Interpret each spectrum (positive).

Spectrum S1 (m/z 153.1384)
mz 59.0608 i 1 annotation C2H7N2+ loss of C7H10
mz 70.0653 i 2 annotation C4H8N+ loss of C5H9N
mz 71.0606 i 5 annotation C3H7N2+ loss of C6H10
mz 83.0604 i 1 annotation C4H7N2+ loss of C5H10
mz 84.0556 i 1
mz 87.9769 i 1
mz 94.0652 i 1 annotation C6H8N+ loss of C3H9N
mz 95.0602 i 2 annotation C5H7N2+ loss of C4H10
mz 96.0805 i 1 annotation C6H10N+ loss of C3H7N
mz 97.0760 i 1 annotation C5H9N2+ loss of C4H8
mz 109.0761 i 1 annotation C6H9N2+ loss of C3H8
mz 110.0719 i 1
mz 110.0840 i 2
mz 111.0554 i 1
mz 111.0665 i 2
mz 111.0916 i 5 annotation C6H11N2+ loss of C3H6
mz 112.0758 i 2
mz 112.0869 i 3
mz 112.1118 i 1 annotation C7H14N+ loss of C2H3N
mz 124.0868 i 1
mz 125.0708 i 1
mz 125.0820 i 1
mz 125.1070 i 1 annotation C7H13N2+ loss of C2H4
mz 135.0916 i 1
mz 136.0866 i 2
mz 153.1384 i 100 annotation precursor
ID: Ion formula C9H17N2+; adduct and structure open. Observed at 708 s.

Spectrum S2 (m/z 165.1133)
mz 66.0341 i 5 annotation C4H4N+ loss of C4H9N3
mz 83.0604 i 71 annotation C4H7N2+ loss of C4H6N2
mz 107.0603 i 5 annotation C6H7N2+ loss of C2H6N2
mz 123.0915 i 8 annotation C7H11N2+ loss of CH2N2
mz 124.0868 i 48 annotation C6H10N3+ loss of C2H3N
mz 125.0709 i 5
mz 125.0820 i 14 annotation C5H9N4+ loss of C3H4
mz 142.9667 i 3
mz 147.0915 i 7
mz 148.0867 i 65 annotation C8H10N3+ loss of NH3
mz 149.0821 i 4 annotation C7H9N4+ loss of CH4
mz 165.1134 i 100 annotation precursor
ID: Ion formula C8H13N4+; adduct and structure open. Observed at 708 s.

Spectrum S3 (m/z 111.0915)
mz 69.0450 i 2 annotation C3H5N2+ loss of C3H6
mz 70.0654 i 17 annotation C4H8N+ loss of C2H3N
mz 83.0604 i 1 annotation C4H7N2+ loss of C2H4
mz 93.0445 i 1
mz 111.0915 i 100 annotation precursor
ID: Ion formula C6H11N2+; adduct and structure open. Observed at 709 s.

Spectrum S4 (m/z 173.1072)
mz 117.0572 i 1 annotation C8H7N+•
mz 132.0804 i 1 annotation C9H10N+ loss of C2H3N
mz 133.0761 i 1 annotation C8H9N2+ loss of C3H4
mz 173.1068 i 100 annotation precursor
ID: Ion formula C11H13N2+; adduct and structure open. Observed at 707 s.

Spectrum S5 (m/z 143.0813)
mz 59.0609 i 5 annotation C2H7N2+ loss of C4H4O2
mz 60.0448 i 5 annotation C2H6NO+ loss of C4H5NO
mz 69.0701 i 5 annotation C5H9+ loss of CH2N2O2
mz 83.0858 i 4
mz 84.0444 i 7 annotation C4H6NO+ loss of C2H5NO
mz 101.0709 i 100 annotation C4H9N2O+ loss of C2H2O
mz 118.9676 i 4
mz 120.9649 i 9
mz 143.0821 i 4 annotation precursor
ID: Likely formula C6H10N2O2 ([M+H]+, ion C6H11N2O2+). Observed at 707 s.
Structure candidates for C6H10N2O2 [M+H]+, most likely first: N-[(Z)-2-acetamidoethenyl]acetamide, CC(=O)NC=CNC(C)=O: 0.22; CC(=O)N=C(C)NC(C)=O (in silico): 0.09; something else: 0.69

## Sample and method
Source: Rattus
Acquired on: Q Exactive
Preparation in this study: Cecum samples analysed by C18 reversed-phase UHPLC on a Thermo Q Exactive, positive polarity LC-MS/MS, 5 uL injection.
Material: cecum
Method: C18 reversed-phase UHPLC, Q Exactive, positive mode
Dataset: SEED - Rat Cecum
